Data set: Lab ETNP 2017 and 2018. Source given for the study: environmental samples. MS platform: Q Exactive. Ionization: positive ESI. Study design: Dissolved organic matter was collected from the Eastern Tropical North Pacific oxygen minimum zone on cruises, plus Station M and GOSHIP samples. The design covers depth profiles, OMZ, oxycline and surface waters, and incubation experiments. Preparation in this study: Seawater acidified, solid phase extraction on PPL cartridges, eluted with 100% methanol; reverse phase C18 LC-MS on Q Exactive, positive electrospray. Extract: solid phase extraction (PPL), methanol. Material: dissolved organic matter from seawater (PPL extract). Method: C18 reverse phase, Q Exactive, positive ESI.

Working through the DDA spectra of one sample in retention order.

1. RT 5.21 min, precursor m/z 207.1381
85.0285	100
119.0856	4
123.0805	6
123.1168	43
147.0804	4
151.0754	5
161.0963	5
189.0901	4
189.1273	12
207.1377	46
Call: The ion is C13H19O2+.
Assigned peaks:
85.0285 = C4H5O2+
119.0856 = C9H11+
123.0805 = C8H11O+
123.1168 = C9H15+
147.0804 = C10H11O+
151.0754 = C9H11O2+
161.0963 = C11H13O+
189.1273 = C13H17O+
207.1377 = C13H19O2+ (precursor)

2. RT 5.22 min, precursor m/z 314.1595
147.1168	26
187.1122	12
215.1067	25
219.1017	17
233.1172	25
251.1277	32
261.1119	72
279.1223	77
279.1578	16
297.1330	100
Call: C15H24NO6+; most likely C15H20O6 as [M+NH4]+. No structure assigned.
Assigned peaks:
147.1168 = C11H15+
187.1122 = C13H15O+
215.1067 = C14H15O2+
219.1017 = C13H15O3+
233.1172 = C14H17O3+
251.1277 = C14H19O4+
261.1119 = C15H17O4+
279.1223 = C15H19O5+
297.1330 = C15H21O6+

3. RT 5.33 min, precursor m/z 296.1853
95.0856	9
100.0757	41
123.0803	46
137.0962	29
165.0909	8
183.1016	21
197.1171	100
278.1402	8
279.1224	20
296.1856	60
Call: The ion is C16H26NO4+.
Assigned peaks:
95.0856 = C7H11+
100.0757 = C5H10NO+
123.0803 = C8H11O+
137.0962 = C9H13O+
165.0909 = C10H13O2+
183.1016 = C10H15O3+
197.1171 = C11H17O3+
296.1856 = C16H26NO4+ (precursor)

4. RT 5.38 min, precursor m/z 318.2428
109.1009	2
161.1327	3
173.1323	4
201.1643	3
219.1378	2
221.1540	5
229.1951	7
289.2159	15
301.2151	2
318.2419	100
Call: C20H32NO2+; most likely C20H31NO2 as [M+H]+. No structure assigned.
Assigned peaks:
109.1009 = C8H13+
161.1327 = C12H17+
173.1323 = C13H17+
201.1643 = C15H21+
219.1378 = C14H19O2+
221.1540 = C14H21O2+
229.1951 = C17H25+
289.2159 = C19H29O2+
301.2151 = C20H29O2+
318.2419 = C20H32NO2+ (precursor)

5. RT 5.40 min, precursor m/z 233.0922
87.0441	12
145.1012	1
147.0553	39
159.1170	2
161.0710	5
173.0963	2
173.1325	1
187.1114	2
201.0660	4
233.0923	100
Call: C12H13N2O3+; most likely C12H12N2O3 as [M+H]+. No structure assigned.
Ranked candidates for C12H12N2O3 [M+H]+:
methyl 3-(4-oxoquinazolin-3-yl)propanoate, COC(=O)CCn1cnc2ccccc2c1=O, p=0.23
something else, p=0.77
Assigned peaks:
87.0441 = C4H7O2+
147.0553 = C8H7N2O+
161.0710 = C9H9N2O+
201.0660 = C11H9N2O2+
233.0923 = C12H13N2O3+ (precursor)

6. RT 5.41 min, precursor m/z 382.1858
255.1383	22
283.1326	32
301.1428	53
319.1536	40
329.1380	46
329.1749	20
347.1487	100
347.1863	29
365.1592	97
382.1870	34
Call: The ion is C19H28NO7+.
Assigned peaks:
255.1383 = C17H19O2+
283.1326 = C18H19O3+
301.1428 = C18H21O4+
319.1536 = C18H23O5+
329.1380 = C19H21O5+
347.1487 = C19H23O6+
365.1592 = C19H25O7+
382.1870 = C19H28NO7+ (precursor)

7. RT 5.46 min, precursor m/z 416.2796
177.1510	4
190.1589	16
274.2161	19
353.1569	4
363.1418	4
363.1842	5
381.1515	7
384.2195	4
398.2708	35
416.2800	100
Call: C25H38NO4+; most likely C25H37NO4 as [M+H]+. No structure assigned.
Ranked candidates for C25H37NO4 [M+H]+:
Phomacin C, CC1=CC2C=C(C)C(C)C3C(CC(C)C)NC(=O)C23C(=O)C=CC(O)CC(CO)C1, p=0.09
Cytochrysin B, CC1=CC2C=C(C)C(C)C3C(CC(C)C)NC(=O)C23OC(=O)C=CC(O)CC(C)C1, p=0.04
something else, p=0.87
Assigned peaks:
177.1510 = C12H19N+•
190.1589 = C13H20N+
274.2161 = C18H28NO+
398.2708 = C25H36NO3+
416.2800 = C25H38NO4+ (precursor)

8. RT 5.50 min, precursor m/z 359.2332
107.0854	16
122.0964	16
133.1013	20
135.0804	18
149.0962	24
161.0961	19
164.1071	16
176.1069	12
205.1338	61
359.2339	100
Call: C21H31N2O3+; most likely C21H30N2O3 as [M+H]+. No structure assigned.
Assigned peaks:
107.0854 = C8H11+
122.0964 = C8H12N+
149.0962 = C10H13O+
161.0961 = C11H13O+
164.1071 = C10H14NO+
176.1069 = C11H14NO+
205.1338 = C12H17N2O+
359.2339 = C21H31N2O3+ (precursor)

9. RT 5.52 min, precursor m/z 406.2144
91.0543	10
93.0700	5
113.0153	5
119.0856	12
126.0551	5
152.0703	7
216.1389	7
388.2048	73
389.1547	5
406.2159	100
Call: C23H33ClNO3+; most likely C23H32ClNO3 as [M+H]+. No structure assigned.
Ranked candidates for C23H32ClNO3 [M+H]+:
halichlorine, CC1C=CC(O)C=C(Cl)CCOC(=O)C2=CCC3CCCC4(CCCC14)N3C2, p=0.19
something else, p=0.81
Assigned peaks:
91.0543 = C7H7+
93.0700 = C7H9+
113.0153 = C6H6Cl+
119.0856 = C9H11+
126.0551 = C6H8NO2+
152.0703 = C8H10NO2+
216.1389 = C14H18NO+
388.2048 = C23H31ClNO2+
406.2159 = C23H33ClNO3+ (precursor)

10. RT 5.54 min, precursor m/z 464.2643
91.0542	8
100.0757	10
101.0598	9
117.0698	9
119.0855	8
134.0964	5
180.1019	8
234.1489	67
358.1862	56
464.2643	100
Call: The ion is C25H38NO7+.
Assigned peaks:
91.0542 = C7H7+
100.0757 = C5H10NO+
101.0598 = C5H9O2+
117.0698 = C9H9+
119.0855 = C9H11+
134.0964 = C9H12N+
180.1019 = C10H14NO2+
234.1489 = C14H20NO2+
358.1862 = C17H28NO7+
464.2643 = C25H38NO7+ (precursor)

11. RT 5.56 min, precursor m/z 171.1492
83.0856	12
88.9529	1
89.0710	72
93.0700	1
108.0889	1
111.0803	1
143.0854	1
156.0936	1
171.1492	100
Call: C9H19N2O+; most likely C9H18N2O as [M+H]+. No structure assigned.
Ranked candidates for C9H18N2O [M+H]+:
2-amino-N-cyclohexylpropanamide, CC(N)C(=O)NC1CCCCC1, p=0.08
2-(methylamino)-N-(1-methylcyclopentyl)acetamide, CNCC(=O)NC1(C)CCCC1, p=0.04
1-Cyclohexyl-3-ethylurea, CCNC(=O)NC1CCCCC1, p=0.04
something else, p=0.84
Assigned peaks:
83.0856 = C6H11+
89.0710 = C3H9N2O+
171.1492 = C9H19N2O+ (precursor)

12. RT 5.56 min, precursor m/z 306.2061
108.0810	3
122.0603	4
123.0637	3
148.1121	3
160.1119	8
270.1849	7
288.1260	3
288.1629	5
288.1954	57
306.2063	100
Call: C18H28NO3+; most likely C18H27NO3 as [M+H]+. No structure assigned.
Assigned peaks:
108.0810 = C7H10N+
122.0603 = C7H8NO+
148.1121 = C10H14N+
160.1119 = C11H14N+
270.1849 = C18H24NO+
288.1954 = C18H26NO2+
306.2063 = C18H28NO3+ (precursor)

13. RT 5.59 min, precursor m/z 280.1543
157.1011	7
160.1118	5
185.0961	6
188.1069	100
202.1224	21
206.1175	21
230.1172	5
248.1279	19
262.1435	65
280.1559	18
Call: The ion is C15H22NO4+.
Assigned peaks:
157.1011 = C12H13+
160.1118 = C11H14N+
185.0961 = C13H13O+
188.1069 = C12H14NO+
202.1224 = C13H16NO+
206.1175 = C12H16NO2+
230.1172 = C14H16NO2+
248.1279 = C14H18NO3+
262.1435 = C15H20NO3+
280.1559 = C15H22NO4+ (precursor)

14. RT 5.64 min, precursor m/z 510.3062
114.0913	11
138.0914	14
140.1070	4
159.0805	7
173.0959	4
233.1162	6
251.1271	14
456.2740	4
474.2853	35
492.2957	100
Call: The ion is C27H44NO8+.
Assigned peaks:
114.0913 = C6H12NO+
138.0914 = C8H12NO+
140.1070 = C8H14NO+
159.0805 = C11H11O+
173.0959 = C12H13O+
233.1162 = C14H17O3+
251.1271 = C14H19O4+
456.2740 = C27H38NO5+
474.2853 = C27H40NO6+
492.2957 = C27H42NO7+

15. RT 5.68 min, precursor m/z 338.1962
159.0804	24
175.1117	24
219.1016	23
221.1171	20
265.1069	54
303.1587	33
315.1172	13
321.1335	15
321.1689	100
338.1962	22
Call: The ion is C18H28NO5+.
Assigned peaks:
159.0804 = C11H11O+
175.1117 = C12H15O+
219.1016 = C13H15O3+
221.1171 = C13H17O3+
265.1069 = C14H17O5+
303.1587 = C18H23O4+
321.1689 = C18H25O5+
338.1962 = C18H28NO5+ (precursor)

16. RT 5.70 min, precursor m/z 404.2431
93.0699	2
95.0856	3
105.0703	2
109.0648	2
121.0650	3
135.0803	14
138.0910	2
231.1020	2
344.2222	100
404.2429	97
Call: C23H34NO5+; most likely C23H33NO5 as [M+H]+. No structure assigned.
Assigned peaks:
344.2222 = C21H30NO3+
404.2429 = C23H34NO5+ (precursor)

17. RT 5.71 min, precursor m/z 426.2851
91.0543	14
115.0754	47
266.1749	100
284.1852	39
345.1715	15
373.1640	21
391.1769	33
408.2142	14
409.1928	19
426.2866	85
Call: The ion is C23H40NO6+.
Assigned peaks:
91.0543 = C7H7+
115.0754 = C6H11O2+
266.1749 = C15H24NO3+
284.1852 = C15H26NO4+
426.2866 = C23H40NO6+ (precursor)

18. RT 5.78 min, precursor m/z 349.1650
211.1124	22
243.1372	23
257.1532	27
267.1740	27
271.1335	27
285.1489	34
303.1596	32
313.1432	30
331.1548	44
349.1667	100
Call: No confident match or formula.

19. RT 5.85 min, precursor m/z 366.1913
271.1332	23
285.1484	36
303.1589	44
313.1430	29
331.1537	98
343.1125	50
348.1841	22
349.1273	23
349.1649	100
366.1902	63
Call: C19H28NO6+; most likely C19H24O6 as [M+NH4]+. No structure assigned.
Assigned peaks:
271.1332 = C17H19O3+
285.1484 = C18H21O3+
303.1589 = C18H23O4+
313.1430 = C19H21O4+
331.1537 = C19H23O5+
349.1649 = C19H25O6+
366.1902 = C19H28NO6+ (precursor)

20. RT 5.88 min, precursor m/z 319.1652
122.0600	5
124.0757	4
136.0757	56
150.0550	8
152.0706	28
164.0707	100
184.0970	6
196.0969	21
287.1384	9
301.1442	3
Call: C17H23N2O4+; most likely C17H22N2O4 as [M+H]+. No structure assigned.
Assigned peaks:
122.0600 = C7H8NO+
124.0757 = C7H10NO+
136.0757 = C8H10NO+
150.0550 = C8H8NO2+
152.0706 = C8H10NO2+
164.0707 = C9H10NO2+
184.0970 = C9H14NO3+
196.0969 = C10H14NO3+
287.1384 = C16H19N2O3+

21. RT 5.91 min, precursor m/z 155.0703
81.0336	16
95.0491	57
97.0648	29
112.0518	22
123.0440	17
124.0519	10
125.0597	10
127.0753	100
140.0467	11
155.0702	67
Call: The ion is C8H11O3+.
Assigned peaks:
81.0336 = C5H5O+
95.0491 = C6H7O+
97.0648 = C6H9O+
123.0440 = C7H7O2+
124.0519 = C7H8O2+•
125.0597 = C7H9O2+
127.0753 = C7H11O2+
140.0467 = C7H8O3+•
155.0702 = C8H11O3+ (precursor)

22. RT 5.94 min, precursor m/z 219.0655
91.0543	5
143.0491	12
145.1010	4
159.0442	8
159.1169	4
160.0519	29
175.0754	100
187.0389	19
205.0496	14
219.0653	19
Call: The ion is C12H11O4+.
Assigned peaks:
91.0543 = C7H7+
143.0491 = C10H7O+
159.0442 = C10H7O2+
160.0519 = C10H8O2+•
175.0754 = C11H11O2+
187.0389 = C11H7O3+
205.0496 = C11H9O4+
219.0653 = C12H11O4+ (precursor)

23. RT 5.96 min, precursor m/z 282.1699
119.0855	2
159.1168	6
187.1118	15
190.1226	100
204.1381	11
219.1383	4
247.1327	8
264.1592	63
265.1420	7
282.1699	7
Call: C15H24NO4+; most likely C15H23NO4 as [M+H]+. No structure assigned.
Assigned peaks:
159.1168 = C12H15+
187.1118 = C13H15O+
190.1226 = C12H16NO+
204.1381 = C13H18NO+
247.1327 = C15H19O3+
264.1592 = C15H22NO3+
282.1699 = C15H24NO4+ (precursor)

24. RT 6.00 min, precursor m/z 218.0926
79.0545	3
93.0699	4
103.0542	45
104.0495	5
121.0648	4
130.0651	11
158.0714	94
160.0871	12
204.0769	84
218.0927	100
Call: C11H12N3O2+; most likely C11H11N3O2 as [M+H]+. No structure assigned.
Ranked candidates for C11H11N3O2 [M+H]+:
COC(=O)c1nnc2cc(C)c(C)cc2n1 (in silico), p=0.14
something else, p=0.86
Assigned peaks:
93.0699 = C7H9+
103.0542 = C8H7+
104.0495 = C7H6N+
121.0648 = C8H9O+
130.0651 = C9H8N+
158.0714 = C9H8N3+
160.0871 = C9H10N3+
204.0769 = C10H10N3O2+
218.0927 = C11H12N3O2+ (precursor)

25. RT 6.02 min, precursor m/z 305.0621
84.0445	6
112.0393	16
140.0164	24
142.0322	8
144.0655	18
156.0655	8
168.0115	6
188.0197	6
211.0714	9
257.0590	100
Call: The ion is C11H17N2O4S2+.
Assigned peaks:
84.0445 = C4H6NO+
112.0393 = C5H6NO2+
140.0164 = C6H6NOS+
142.0322 = C6H8NOS+
144.0655 = C6H10NO3+
156.0655 = C7H10NO3+
168.0115 = C7H6NO2S+
188.0197 = C7H10NOS2+
211.0714 = C9H11N2O4+
257.0590 = C10H13N2O4S+

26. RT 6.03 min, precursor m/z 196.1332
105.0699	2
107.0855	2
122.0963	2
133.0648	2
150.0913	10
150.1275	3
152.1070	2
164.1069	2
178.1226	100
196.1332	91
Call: The ion is C11H18NO2+.
Assigned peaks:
150.0913 = C9H12NO+
178.1226 = C11H16NO+
196.1332 = C11H18NO2+ (precursor)

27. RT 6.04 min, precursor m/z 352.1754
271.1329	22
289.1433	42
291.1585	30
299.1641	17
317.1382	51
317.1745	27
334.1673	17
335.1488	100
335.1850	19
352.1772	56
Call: C18H26NO6+; most likely C18H22O6 as [M+NH4]+. No structure assigned.
Assigned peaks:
271.1329 = C17H19O3+
289.1433 = C17H21O4+
291.1585 = C17H23O4+
317.1382 = C18H21O5+
335.1488 = C18H23O6+
352.1772 = C18H26NO6+ (precursor)

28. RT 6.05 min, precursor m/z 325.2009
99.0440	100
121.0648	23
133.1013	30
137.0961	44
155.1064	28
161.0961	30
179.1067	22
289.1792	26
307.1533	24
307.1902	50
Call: The ion is C18H29O5+.
Assigned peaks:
99.0440 = C5H7O2+
121.0648 = C8H9O+
137.0961 = C9H13O+
155.1064 = C9H15O2+
161.0961 = C11H13O+
179.1067 = C11H15O2+
289.1792 = C18H25O3+
307.1902 = C18H27O4+

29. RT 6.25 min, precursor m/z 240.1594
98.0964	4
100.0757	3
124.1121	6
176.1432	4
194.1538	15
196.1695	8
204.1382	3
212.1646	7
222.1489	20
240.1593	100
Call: The ion is C13H22NO3+.
Assigned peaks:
98.0964 = C6H12N+
100.0757 = C5H10NO+
124.1121 = C8H14N+
176.1432 = C12H18N+
194.1538 = C12H20NO+
196.1695 = C12H22NO+
204.1382 = C13H18NO+
212.1646 = C12H22NO2+
222.1489 = C13H20NO2+
240.1593 = C13H22NO3+ (precursor)

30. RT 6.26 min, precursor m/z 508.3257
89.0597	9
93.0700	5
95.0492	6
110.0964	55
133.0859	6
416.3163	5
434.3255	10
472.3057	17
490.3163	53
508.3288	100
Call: The ion is C28H46NO7+.
Assigned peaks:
93.0700 = C7H9+
95.0492 = C6H7O+
110.0964 = C7H12N+
416.3163 = C26H42NO3+
434.3255 = C26H44NO4+
472.3057 = C28H42NO5+
490.3163 = C28H44NO6+
508.3288 = C28H46NO7+ (precursor)

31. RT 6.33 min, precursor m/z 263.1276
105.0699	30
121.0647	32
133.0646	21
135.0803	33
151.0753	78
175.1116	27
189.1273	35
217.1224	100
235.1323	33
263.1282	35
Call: The ion is C15H19O4+.
Assigned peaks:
105.0699 = C8H9+
121.0647 = C8H9O+
133.0646 = C9H9O+
151.0753 = C9H11O2+
175.1116 = C12H15O+
189.1273 = C13H17O+
217.1224 = C14H17O2+
235.1323 = C14H19O3+
263.1282 = C15H19O4+ (precursor)

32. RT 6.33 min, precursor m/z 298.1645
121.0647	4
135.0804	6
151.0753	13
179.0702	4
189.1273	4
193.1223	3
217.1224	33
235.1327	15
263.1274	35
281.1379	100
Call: C15H24NO5+; most likely C15H20O5 as [M+NH4]+. No structure assigned.
Assigned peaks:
151.0753 = C9H11O2+
189.1273 = C13H17O+
217.1224 = C14H17O2+
235.1327 = C14H19O3+
263.1274 = C15H19O4+
281.1379 = C15H21O5+

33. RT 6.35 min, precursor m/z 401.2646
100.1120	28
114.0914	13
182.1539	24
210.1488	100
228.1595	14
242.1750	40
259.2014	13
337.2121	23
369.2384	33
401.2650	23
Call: C20H37N2O6+; most likely C20H36N2O6 as [M+H]+. No structure assigned.
Ranked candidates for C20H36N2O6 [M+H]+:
COC(=O)CCCCC(=O)NCCCCCCNC(=O)CCCCC(=O)OC, p=0.24
O=C(O)CCCCCC(=O)NCCCCCCNC(=O)CCCCCC(=O)O, p=0.03
something else, p=0.73
Assigned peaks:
100.1120 = C6H14N+
114.0914 = C6H12NO+
182.1539 = C11H20NO+
210.1488 = C12H20NO2+
228.1595 = C12H22NO3+
242.1750 = C13H24NO3+
259.2014 = C13H27N2O3+
337.2121 = C18H29N2O4+
369.2384 = C19H33N2O5+
401.2650 = C20H37N2O6+ (precursor)

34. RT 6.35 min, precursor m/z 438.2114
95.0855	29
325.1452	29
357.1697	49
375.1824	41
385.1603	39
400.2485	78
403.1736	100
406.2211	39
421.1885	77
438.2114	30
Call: The ion is C22H32NO8+.
Assigned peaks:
95.0855 = C7H11+
357.1697 = C21H25O5+
403.1736 = C22H27O7+
438.2114 = C22H32NO8+ (precursor)

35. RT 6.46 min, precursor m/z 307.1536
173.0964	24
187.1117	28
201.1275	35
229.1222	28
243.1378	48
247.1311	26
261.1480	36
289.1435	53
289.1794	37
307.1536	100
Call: The ion is C17H23O5+.
Assigned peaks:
173.0964 = C12H13O+
187.1117 = C13H15O+
201.1275 = C14H17O+
229.1222 = C15H17O2+
243.1378 = C16H19O2+
261.1480 = C16H21O3+
289.1435 = C17H21O4+
307.1536 = C17H23O5+ (precursor)

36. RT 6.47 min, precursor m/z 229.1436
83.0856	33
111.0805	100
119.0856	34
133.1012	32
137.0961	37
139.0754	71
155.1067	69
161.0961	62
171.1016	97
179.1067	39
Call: C12H21O4+; most likely C12H20O4 as [M+H]+. No structure assigned.
Assigned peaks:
83.0856 = C6H11+
111.0805 = C7H11O+
119.0856 = C9H11+
137.0961 = C9H13O+
139.0754 = C8H11O2+
155.1067 = C9H15O2+
161.0961 = C11H13O+
171.1016 = C9H15O3+
179.1067 = C11H15O2+

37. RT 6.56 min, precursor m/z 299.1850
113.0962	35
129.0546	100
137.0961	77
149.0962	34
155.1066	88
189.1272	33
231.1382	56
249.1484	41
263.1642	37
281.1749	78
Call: The ion is C16H27O5+.
Assigned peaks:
113.0962 = C7H13O+
129.0546 = C6H9O3+
137.0961 = C9H13O+
149.0962 = C10H13O+
155.1066 = C9H15O2+
189.1272 = C13H17O+
231.1382 = C15H19O2+
249.1484 = C15H21O3+
263.1642 = C16H23O3+
281.1749 = C16H25O4+

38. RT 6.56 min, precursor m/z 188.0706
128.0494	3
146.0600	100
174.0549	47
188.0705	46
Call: The ion is C11H10NO2+.
Assigned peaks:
146.0600 = C9H8NO+
174.0549 = C10H8NO2+
188.0705 = C11H10NO2+ (precursor)
